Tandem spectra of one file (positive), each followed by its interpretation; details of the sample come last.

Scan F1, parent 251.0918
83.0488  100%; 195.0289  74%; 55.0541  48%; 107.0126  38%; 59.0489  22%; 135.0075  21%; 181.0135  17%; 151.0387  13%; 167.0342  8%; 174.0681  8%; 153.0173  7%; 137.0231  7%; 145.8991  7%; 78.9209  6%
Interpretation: Likely formula C13H14O5 ([M+H]+, ion C13H15O5+). Estimated probability 0.94. Retention time: 0.6 min.
Ranked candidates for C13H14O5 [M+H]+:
- Cyclolanceaefolic acid methyl ester, COC(=O)c1cc(O)c2c(c1)C(=O)CC(C)(C)O2, p=0.17
- lanceaefolic acid methyl ester, COC(=O)c1cc(O)c(O)c(C(=O)C=C(C)C)c1, p=0.09
- COC(=O)c1cc(O)cc2c1C(=O)CC(C)(C)O2, p=0.08
- other, p=0.66
Assigned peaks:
- 195.0289 C9H7O5+
- 181.0135 C8H5O5+
- 167.0342 C8H7O4+
- 153.0173 C7H5O4+
- 151.0387 C8H7O3+
- 137.0231 C7H5O3+
- 83.0488 C5H7O+
- 59.0489 C3H7O+
- 55.0541 C4H7+

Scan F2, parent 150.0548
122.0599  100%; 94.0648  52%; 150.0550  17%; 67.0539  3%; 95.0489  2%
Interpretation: Ion formula C8H8NO2+; adduct and structure open. Estimated probability 1.00. Retention time: 0.9 min.
Assigned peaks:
- 150.0550 C8H8NO2+ (precursor)
- 122.0599 C7H8NO+
- 94.0648 C6H8N+

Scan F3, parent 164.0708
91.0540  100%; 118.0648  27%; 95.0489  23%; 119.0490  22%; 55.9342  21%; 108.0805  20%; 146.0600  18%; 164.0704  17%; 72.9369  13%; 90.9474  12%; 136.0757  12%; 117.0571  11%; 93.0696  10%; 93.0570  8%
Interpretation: Ion formula C9H10NO2+; adduct and structure open. Estimated probability 1.00. Retention time: 0.9 min.
Assigned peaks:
- 164.0704 C9H10NO2+ (precursor)
- 146.0600 C9H8NO+
- 136.0757 C8H10NO+
- 119.0490 C8H7O+
- 118.0648 C8H8N+
- 117.0571 C8H7N+•
- 108.0805 C7H10N+
- 95.0489 C6H7O+
- 93.0696 C7H9+
- 91.0540 C7H7+

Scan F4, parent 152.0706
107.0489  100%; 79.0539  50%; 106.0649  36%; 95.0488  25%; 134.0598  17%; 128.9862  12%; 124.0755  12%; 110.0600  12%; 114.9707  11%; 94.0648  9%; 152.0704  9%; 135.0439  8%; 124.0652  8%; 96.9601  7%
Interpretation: Ion formula C8H10NO2+; adduct and structure open. Estimated probability 1.00. Retention time: 1.0 min.
Assigned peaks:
- 152.0704 C8H10NO2+ (precursor)
- 135.0439 C8H7O2+
- 134.0598 C8H8NO+
- 124.0755 C7H10NO+
- 110.0600 C6H8NO+
- 107.0489 C7H7O+
- 106.0649 C7H8N+
- 95.0488 C6H7O+
- 94.0648 C6H8N+
- 79.0539 C6H7+

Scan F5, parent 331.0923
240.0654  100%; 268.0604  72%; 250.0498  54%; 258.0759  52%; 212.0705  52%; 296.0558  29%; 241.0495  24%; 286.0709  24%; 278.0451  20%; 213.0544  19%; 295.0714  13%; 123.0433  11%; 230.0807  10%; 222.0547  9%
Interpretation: Likely formula C16H14N2O6 ([M+H]+, ion C16H15N2O6+). Estimated probability 0.97. Retention time: 1.0 min.
Assigned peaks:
- 296.0558 C16H10NO5+
- 295.0714 C16H11N2O4+
- 286.0709 C15H12NO5+
- 268.0604 C15H10NO4+
- 258.0759 C14H12NO4+
- 250.0498 C15H8NO3+
- 241.0495 C14H9O4+
- 240.0654 C14H10NO3+
- 230.0807 C13H12NO3+
- 222.0547 C14H8NO2+
- 213.0544 C13H9O3+
- 212.0705 C13H10NO2+
- 123.0433 C7H7O2+

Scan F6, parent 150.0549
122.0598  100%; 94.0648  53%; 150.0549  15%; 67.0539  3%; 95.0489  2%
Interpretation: Ion formula C8H8NO2+; adduct and structure open. Likely class: Pyridines and derivatives. Estimated probability 1.00. Retention time: 1.0 min.
Assigned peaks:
- 150.0549 C8H8NO2+ (precursor)
- 122.0598 C7H8NO+
- 94.0648 C6H8N+

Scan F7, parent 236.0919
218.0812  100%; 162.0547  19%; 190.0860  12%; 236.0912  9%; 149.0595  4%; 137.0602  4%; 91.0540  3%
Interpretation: Ion formula C12H14NO4+; adduct and structure open. Estimated probability 1.00. Retention time: 1.0 min.
Assigned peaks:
- 236.0912 C12H14NO4+ (precursor)
- 218.0812 C12H12NO3+
- 190.0860 C11H12NO2+
- 162.0547 C9H8NO2+
- 149.0595 C9H9O2+

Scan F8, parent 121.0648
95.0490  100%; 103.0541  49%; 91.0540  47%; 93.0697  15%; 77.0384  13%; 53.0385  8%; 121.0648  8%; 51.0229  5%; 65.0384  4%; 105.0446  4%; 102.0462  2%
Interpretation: Ion formula C8H9O+; adduct and structure open. Estimated probability 1.00. Retention time: 1.1 min.
Assigned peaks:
- 121.0648 C8H9O+ (precursor)
- 103.0541 C8H7+
- 95.0490 C6H7O+
- 93.0697 C7H9+
- 91.0540 C7H7+
- 77.0384 C6H5+
- 53.0385 C4H5+
- 51.0229 C4H3+

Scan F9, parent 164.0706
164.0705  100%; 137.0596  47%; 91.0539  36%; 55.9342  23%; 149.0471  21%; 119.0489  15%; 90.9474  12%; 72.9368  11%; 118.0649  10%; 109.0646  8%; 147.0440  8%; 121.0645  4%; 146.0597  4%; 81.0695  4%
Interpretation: Ion formula C9H10NO2+; adduct and structure open. Estimated probability 0.99. Retention time: 1.1 min.
Assigned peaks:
- 164.0705 C9H10NO2+ (precursor)
- 149.0471 C8H7NO2+•
- 147.0440 C9H7O2+
- 146.0597 C9H8NO+
- 137.0596 C8H9O2+
- 121.0645 C8H9O+
- 119.0489 C8H7O+
- 118.0649 C8H8N+
- 109.0646 C7H9O+
- 91.0539 C7H7+
- 81.0695 C6H9+

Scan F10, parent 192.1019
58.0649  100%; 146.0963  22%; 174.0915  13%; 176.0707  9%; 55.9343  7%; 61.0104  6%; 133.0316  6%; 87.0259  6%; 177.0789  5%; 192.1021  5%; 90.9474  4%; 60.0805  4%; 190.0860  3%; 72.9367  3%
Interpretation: Ion formula C11H14NO2+; adduct and structure open. Estimated probability 0.97. Retention time: 1.1 min.
Assigned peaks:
- 192.1021 C11H14NO2+ (precursor)
- 176.0707 C10H10NO2+
- 174.0915 C11H12NO+
- 146.0963 C10H12N+
- 58.0649 C3H8N+

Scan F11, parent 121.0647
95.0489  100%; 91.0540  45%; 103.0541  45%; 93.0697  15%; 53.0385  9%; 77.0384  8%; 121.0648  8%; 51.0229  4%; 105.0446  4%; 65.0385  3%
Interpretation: Ion formula C8H9O+; adduct and structure open. Estimated probability 1.00. Retention time: 1.1 min.
Assigned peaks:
- 121.0648 C8H9O+ (precursor)
- 103.0541 C8H7+
- 95.0489 C6H7O+
- 93.0697 C7H9+
- 91.0540 C7H7+
- 77.0384 C6H5+
- 53.0385 C4H5+
- 51.0229 C4H3+

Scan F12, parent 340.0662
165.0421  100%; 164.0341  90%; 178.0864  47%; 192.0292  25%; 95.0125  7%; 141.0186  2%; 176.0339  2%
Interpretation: Ion formula probably C14H14NO9+. Estimated probability 0.58. Retention time: 1.1 min.
Assigned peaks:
- 192.0292 C9H6NO4+
- 178.0864 C10H12NO2+
- 165.0421 C8H7NO3+•
- 164.0341 C8H6NO3+
- 95.0125 C5H3O2+

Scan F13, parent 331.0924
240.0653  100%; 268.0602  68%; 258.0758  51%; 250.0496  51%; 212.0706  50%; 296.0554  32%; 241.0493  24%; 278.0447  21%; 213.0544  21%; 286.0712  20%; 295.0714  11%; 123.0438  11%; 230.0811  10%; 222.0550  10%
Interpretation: Likely formula C16H14N2O6 ([M+H]+, ion C16H15N2O6+). Estimated probability 0.97. Retention time: 1.1 min.
Assigned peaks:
- 296.0554 C16H10NO5+
- 295.0714 C16H11N2O4+
- 286.0712 C15H12NO5+
- 268.0602 C15H10NO4+
- 258.0758 C14H12NO4+
- 250.0496 C15H8NO3+
- 241.0493 C14H9O4+
- 240.0653 C14H10NO3+
- 230.0811 C13H12NO3+
- 222.0550 C14H8NO2+
- 213.0544 C13H9O3+
- 212.0706 C13H10NO2+
- 123.0438 C7H7O2+

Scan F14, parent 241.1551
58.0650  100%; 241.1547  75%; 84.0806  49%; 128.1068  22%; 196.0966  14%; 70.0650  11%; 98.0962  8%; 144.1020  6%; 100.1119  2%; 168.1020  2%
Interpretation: Ion formula C12H21N2O3+; adduct and structure open. Likely class: Carboxylic acids and derivatives. Estimated probability 1.00. Retention time: 1.2 min.
Ranked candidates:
- N,N-dimethyl-prolyl-proline, C[N+]1(C)CCCC1C(=O)N1CCCC1C(=O)O as [M]+, p=0.30
- CN(C)CCC=CC(=O)N1CCCC1C(=O)O as [M+H]+ (in silico), p=0.03
- other, p=0.67
Assigned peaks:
- 241.1547 C12H21N2O3+ (precursor)
- 196.0966 C10H14NO3+
- 144.1020 C7H14NO2+
- 128.1068 C7H14NO+
- 98.0962 C6H12N+
- 84.0806 C5H10N+
- 70.0650 C4H8N+
- 58.0650 C3H8N+

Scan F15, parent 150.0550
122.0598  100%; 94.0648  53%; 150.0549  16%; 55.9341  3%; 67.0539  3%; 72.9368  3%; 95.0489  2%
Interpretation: Ion formula C8H8NO2+; adduct and structure open. Estimated probability 1.00. Retention time: 1.2 min.
Assigned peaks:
- 150.0549 C8H8NO2+ (precursor)
- 122.0598 C7H8NO+
- 94.0648 C6H8N+

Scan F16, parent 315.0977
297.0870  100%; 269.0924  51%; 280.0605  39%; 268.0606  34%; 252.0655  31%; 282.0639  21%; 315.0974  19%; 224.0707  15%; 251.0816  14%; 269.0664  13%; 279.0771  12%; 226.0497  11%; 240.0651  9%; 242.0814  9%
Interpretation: Likely formula C16H14N2O5 ([M+H]+, ion C16H15N2O5+). Estimated probability 0.95. Retention time: 1.3 min.
Assigned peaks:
- 315.0974 C16H15N2O5+ (precursor)
- 297.0870 C16H13N2O4+
- 282.0639 C15H10N2O4+•
- 280.0605 C16H10NO4+
- 269.0924 C15H13N2O3+
- 268.0606 C15H10NO4+
- 252.0655 C15H10NO3+
- 251.0816 C15H11N2O2+
- 242.0814 C14H12NO3+
- 240.0651 C14H10NO3+
- 226.0497 C13H8NO3+
- 224.0707 C14H10NO2+

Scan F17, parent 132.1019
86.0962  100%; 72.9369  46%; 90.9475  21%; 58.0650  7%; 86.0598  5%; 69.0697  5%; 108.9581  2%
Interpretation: Likely formula C6H13NO2 ([M+H]+, ion C6H14NO2+). Likely class: Carboxylic acids and derivatives. Estimated probability 0.97. Retention time: 1.3 min.
Ranked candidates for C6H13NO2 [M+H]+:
- Leucine, CC(C)CC(N)C(=O)O, p=0.32
- Isoleucine, CCC(C)C(N)C(=O)O, p=0.14
- other, p=0.54
Assigned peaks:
- 86.0962 C5H12N+
- 86.0598 C4H8NO+
- 69.0697 C5H9+
- 58.0650 C3H8N+

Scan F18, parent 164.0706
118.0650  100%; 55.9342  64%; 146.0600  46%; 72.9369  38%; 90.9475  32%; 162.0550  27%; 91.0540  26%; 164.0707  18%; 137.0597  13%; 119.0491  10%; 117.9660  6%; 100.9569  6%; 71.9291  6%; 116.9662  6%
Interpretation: Ion formula C9H10NO2+; adduct and structure open. Estimated probability 1.00. Retention time: 1.3 min.
Ranked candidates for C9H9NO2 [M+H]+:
- 3,4-dihydroisoquinoline-6,7-diol, Oc1cc2c(cc1O)CCN=C2, p=0.16
- 3,4-dihydroisoquinoline-7,8-diol, Oc1ccc2c(c1O)C=NCC2, p=0.07
- other, p=0.77
Assigned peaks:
- 164.0707 C9H10NO2+ (precursor)
- 146.0600 C9H8NO+
- 137.0597 C8H9O2+
- 119.0491 C8H7O+
- 118.0650 C8H8N+
- 91.0540 C7H7+

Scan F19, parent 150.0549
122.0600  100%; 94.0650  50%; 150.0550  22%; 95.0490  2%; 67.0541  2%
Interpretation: Ion formula C8H8NO2+; adduct and structure open. Estimated probability 1.00. Retention time: 1.4 min.
Assigned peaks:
- 150.0550 C8H8NO2+ (precursor)
- 122.0600 C7H8NO+
- 94.0650 C6H8N+

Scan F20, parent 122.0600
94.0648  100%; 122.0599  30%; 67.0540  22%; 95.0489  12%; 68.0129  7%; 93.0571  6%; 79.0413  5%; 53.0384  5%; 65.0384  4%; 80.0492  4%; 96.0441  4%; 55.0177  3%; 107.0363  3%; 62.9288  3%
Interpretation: Ion formula C7H8NO+; adduct and structure open. Estimated probability 1.00. Retention time: 1.4 min.
Assigned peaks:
- 122.0599 C7H8NO+ (precursor)
- 95.0489 C6H7O+
- 94.0648 C6H8N+
- 80.0492 C5H6N+
- 68.0129 C3H2NO+
- 67.0540 C5H7+
- 65.0384 C5H5+
- 53.0384 C4H5+

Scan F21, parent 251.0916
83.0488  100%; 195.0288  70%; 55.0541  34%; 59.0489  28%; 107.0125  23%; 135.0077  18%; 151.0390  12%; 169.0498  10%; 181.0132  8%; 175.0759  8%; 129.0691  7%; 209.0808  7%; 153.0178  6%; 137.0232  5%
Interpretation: Likely formula C13H14O5 ([M+H]+, ion C13H15O5+). Estimated probability 0.95. Retention time: 1.4 min.
Ranked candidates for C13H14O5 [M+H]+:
- Cyclolanceaefolic acid methyl ester, COC(=O)c1cc(O)c2c(c1)C(=O)CC(C)(C)O2, p=0.17
- lanceaefolic acid methyl ester, COC(=O)c1cc(O)c(O)c(C(=O)C=C(C)C)c1, p=0.09
- COC(=O)c1cc(O)cc2c1C(=O)CC(C)(C)O2, p=0.08
- other, p=0.66
Assigned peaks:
- 209.0808 C11H13O4+
- 195.0288 C9H7O5+
- 181.0132 C8H5O5+
- 175.0759 C11H11O2+
- 169.0498 C8H9O4+
- 153.0178 C7H5O4+
- 151.0390 C8H7O3+
- 137.0232 C7H5O3+
- 129.0691 C10H9+
- 83.0488 C5H7O+
- 59.0489 C3H7O+
- 55.0541 C4H7+

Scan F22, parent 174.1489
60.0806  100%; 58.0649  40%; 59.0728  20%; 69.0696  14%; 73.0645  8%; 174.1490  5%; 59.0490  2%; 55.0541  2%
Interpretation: Likely formula C9H19NO2 ([M+H]+, ion C9H20NO2+). Likely class: Carboxylic acids and derivatives. Estimated probability 0.73. Retention time: 1.4 min.
Ranked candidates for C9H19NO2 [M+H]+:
- 3-methyl-2-(trimethylammonio)pentanoate, CCC(C)C(C(=O)[O-])[N+](C)(C)C, p=0.18
- [(1S)-1-carboxy-3-methylbutyl]-trimethylazanium, CC(C)CC(C(=O)[O-])[N+](C)(C)C, p=0.11
- other, p=0.71
Assigned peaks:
- 174.1490 C9H20NO2+ (precursor)
- 73.0645 C4H9O+
- 69.0696 C5H9+
- 60.0806 C3H10N+
- 58.0649 C3H8N+

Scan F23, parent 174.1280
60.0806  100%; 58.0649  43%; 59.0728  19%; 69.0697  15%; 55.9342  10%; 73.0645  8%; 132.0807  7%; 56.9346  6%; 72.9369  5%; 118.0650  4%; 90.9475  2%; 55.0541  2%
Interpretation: Likely formula C12H15N ([M+H]+, ion C12H16N+). Estimated probability 0.82. Retention time: 1.5 min.
Assigned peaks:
- 132.0807 C9H10N+
- 118.0650 C8H8N+
- 69.0697 C5H9+
- 60.0806 C3H10N+
- 58.0649 C3H8N+

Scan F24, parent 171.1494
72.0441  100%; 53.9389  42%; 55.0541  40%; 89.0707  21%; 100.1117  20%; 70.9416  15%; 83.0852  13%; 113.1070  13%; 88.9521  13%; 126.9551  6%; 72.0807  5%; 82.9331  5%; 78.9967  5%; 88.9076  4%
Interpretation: Likely formula C9H18N2O ([M+H]+, ion C9H19N2O+). Estimated probability 0.91. Retention time: 1.5 min.
Ranked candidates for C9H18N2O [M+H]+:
- 3-Cyclohexyl-1,1-dimethylurea, CN(C)C(=O)NC1CCCCC1, p=0.32
- other, p=0.68
Assigned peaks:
- 113.1070 C6H13N2+
- 100.1117 C6H14N+
- 89.0707 C3H9N2O+
- 83.0852 C6H11+
- 72.0807 C4H10N+
- 72.0441 C3H6NO+
- 55.0541 C4H7+

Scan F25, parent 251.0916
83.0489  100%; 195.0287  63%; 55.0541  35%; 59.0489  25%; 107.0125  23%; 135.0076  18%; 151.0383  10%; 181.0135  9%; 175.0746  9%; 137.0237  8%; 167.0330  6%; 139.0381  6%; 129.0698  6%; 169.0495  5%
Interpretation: Likely formula C13H14O5 ([M+H]+, ion C13H15O5+). Estimated probability 0.95. Retention time: 1.6 min.
Ranked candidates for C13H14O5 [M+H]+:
- Cyclolanceaefolic acid methyl ester, COC(=O)c1cc(O)c2c(c1)C(=O)CC(C)(C)O2, p=0.17
- lanceaefolic acid methyl ester, COC(=O)c1cc(O)c(O)c(C(=O)C=C(C)C)c1, p=0.09
- COC(=O)c1cc(O)cc2c1C(=O)CC(C)(C)O2, p=0.08
- other, p=0.66
Assigned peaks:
- 195.0287 C9H7O5+
- 181.0135 C8H5O5+
- 175.0746 C11H11O2+
- 169.0495 C8H9O4+
- 167.0330 C8H7O4+
- 151.0383 C8H7O3+
- 139.0381 C7H7O3+
- 137.0237 C7H5O3+
- 129.0698 C10H9+
- 83.0489 C5H7O+
- 59.0489 C3H7O+
- 55.0541 C4H7+

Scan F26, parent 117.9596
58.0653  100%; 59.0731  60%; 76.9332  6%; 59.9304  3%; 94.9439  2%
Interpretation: Not annotated. Retention time: 1.6 min.

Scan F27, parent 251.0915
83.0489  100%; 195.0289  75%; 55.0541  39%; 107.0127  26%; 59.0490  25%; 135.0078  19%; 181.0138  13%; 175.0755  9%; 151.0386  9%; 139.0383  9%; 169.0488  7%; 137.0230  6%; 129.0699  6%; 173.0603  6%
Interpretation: Likely formula C13H14O5 ([M+H]+, ion C13H15O5+). Estimated probability 0.95. Retention time: 1.6 min.
Ranked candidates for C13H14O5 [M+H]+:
- Cyclolanceaefolic acid methyl ester, COC(=O)c1cc(O)c2c(c1)C(=O)CC(C)(C)O2, p=0.17
- lanceaefolic acid methyl ester, COC(=O)c1cc(O)c(O)c(C(=O)C=C(C)C)c1, p=0.09
- COC(=O)c1cc(O)cc2c1C(=O)CC(C)(C)O2, p=0.08
- other, p=0.66
Assigned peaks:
- 195.0289 C9H7O5+
- 175.0755 C11H11O2+
- 173.0603 C11H9O2+
- 169.0488 C8H9O4+
- 151.0386 C8H7O3+
- 139.0383 C7H7O3+
- 137.0230 C7H5O3+
- 129.0699 C10H9+
- 83.0489 C5H7O+
- 59.0490 C3H7O+
- 55.0541 C4H7+

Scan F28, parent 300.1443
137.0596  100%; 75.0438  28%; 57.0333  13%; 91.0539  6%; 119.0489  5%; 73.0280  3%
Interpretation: Ion formula C14H22NO6+; adduct and structure open. Estimated probability 1.00. Retention time: 1.7 min.
Assigned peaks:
- 137.0596 C8H9O2+
- 119.0489 C8H7O+
- 91.0539 C7H7+
- 75.0438 C3H7O2+
- 57.0333 C3H5O+

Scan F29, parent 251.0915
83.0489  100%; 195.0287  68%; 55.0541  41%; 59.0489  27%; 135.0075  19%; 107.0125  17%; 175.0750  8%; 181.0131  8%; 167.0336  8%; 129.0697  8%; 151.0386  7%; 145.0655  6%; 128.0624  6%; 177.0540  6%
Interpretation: Likely formula C13H14O5 ([M+H]+, ion C13H15O5+). Estimated probability 0.94. Retention time: 1.7 min.
Ranked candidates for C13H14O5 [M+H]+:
- Cyclolanceaefolic acid methyl ester, COC(=O)c1cc(O)c2c(c1)C(=O)CC(C)(C)O2, p=0.17
- lanceaefolic acid methyl ester, COC(=O)c1cc(O)c(O)c(C(=O)C=C(C)C)c1, p=0.09
- COC(=O)c1cc(O)cc2c1C(=O)CC(C)(C)O2, p=0.08
- other, p=0.66
Assigned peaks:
- 195.0287 C9H7O5+
- 181.0131 C8H5O5+
- 177.0540 C10H9O3+
- 175.0750 C11H11O2+
- 167.0336 C8H7O4+
- 151.0386 C8H7O3+
- 145.0655 C10H9O+
- 129.0697 C10H9+
- 83.0489 C5H7O+
- 59.0489 C3H7O+
- 55.0541 C4H7+

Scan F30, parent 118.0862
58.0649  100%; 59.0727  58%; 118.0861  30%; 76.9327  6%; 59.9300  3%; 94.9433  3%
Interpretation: Ion formula C5H12NO2+; adduct and structure open. Likely class: Carboxylic acids and derivatives. Estimated probability 1.00. Retention time: 1.7 min.
Assigned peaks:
- 118.0861 C5H12NO2+ (precursor)
- 58.0649 C3H8N+

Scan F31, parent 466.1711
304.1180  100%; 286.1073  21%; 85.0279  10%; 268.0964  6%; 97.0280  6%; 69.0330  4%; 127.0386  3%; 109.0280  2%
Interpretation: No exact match. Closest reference: Torachrysone 8-O-Glucoside, COc1cc(OC2OC(CO)C(O)C(O)C2O)c2c(O)c(C(C)=O)c(C)cc2c1 ([M+H]+ 409.1493), shifted by +57.0215 (+C2H3NO). Likely C22H27NO10, observed as [M+H]+. Treat the relationship as a lead only. Retention time: 1.7 min.
Assigned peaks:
- 304.1180 C16H18NO5+
- 286.1073 C16H16NO4+
- 127.0386 C6H7O3+
- 109.0280 C6H5O2+
- 97.0280 C5H5O2+
- 85.0279 C4H5O2+
- 69.0330 C4H5O+

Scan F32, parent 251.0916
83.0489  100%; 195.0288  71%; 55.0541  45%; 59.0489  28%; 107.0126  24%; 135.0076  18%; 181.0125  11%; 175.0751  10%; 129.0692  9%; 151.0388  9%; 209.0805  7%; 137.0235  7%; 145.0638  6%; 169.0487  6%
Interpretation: Likely formula C13H14O5 ([M+H]+, ion C13H15O5+). Estimated probability 0.95. Retention time: 1.8 min.
Ranked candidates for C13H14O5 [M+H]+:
- Cyclolanceaefolic acid methyl ester, COC(=O)c1cc(O)c2c(c1)C(=O)CC(C)(C)O2, p=0.17
- lanceaefolic acid methyl ester, COC(=O)c1cc(O)c(O)c(C(=O)C=C(C)C)c1, p=0.09
- COC(=O)c1cc(O)cc2c1C(=O)CC(C)(C)O2, p=0.08
- other, p=0.66
Assigned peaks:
- 209.0805 C11H13O4+
- 195.0288 C9H7O5+
- 181.0125 C8H5O5+
- 175.0751 C11H11O2+
- 169.0487 C8H9O4+
- 151.0388 C8H7O3+
- 145.0638 C10H9O+
- 137.0235 C7H5O3+
- 129.0692 C10H9+
- 83.0489 C5H7O+
- 59.0489 C3H7O+
- 55.0541 C4H7+

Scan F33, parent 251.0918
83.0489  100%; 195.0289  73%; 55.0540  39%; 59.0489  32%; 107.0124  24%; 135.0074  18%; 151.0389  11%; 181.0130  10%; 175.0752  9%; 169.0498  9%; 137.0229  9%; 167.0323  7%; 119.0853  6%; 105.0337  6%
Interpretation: Likely formula C13H14O5 ([M+H]+, ion C13H15O5+). Estimated probability 0.95. Retention time: 1.9 min.
Ranked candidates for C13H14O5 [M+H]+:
- Cyclolanceaefolic acid methyl ester, COC(=O)c1cc(O)c2c(c1)C(=O)CC(C)(C)O2, p=0.17
- lanceaefolic acid methyl ester, COC(=O)c1cc(O)c(O)c(C(=O)C=C(C)C)c1, p=0.09
- COC(=O)c1cc(O)cc2c1C(=O)CC(C)(C)O2, p=0.08
- other, p=0.66
Assigned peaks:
- 195.0289 C9H7O5+
- 181.0130 C8H5O5+
- 175.0752 C11H11O2+
- 169.0498 C8H9O4+
- 151.0389 C8H7O3+
- 137.0229 C7H5O3+
- 119.0853 C9H11+
- 105.0337 C7H5O+
- 83.0489 C5H7O+
- 59.0489 C3H7O+
- 55.0540 C4H7+

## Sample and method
Source: Piper
MS platform: Orbitrap ID-X
Preparation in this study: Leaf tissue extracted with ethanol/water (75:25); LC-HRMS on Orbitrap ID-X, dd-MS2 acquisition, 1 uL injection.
Material: leaf
Method: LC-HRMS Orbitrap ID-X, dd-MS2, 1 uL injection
Extract: ethanol/water 75:25
Study: Piper Plants LC-HRMS Screening
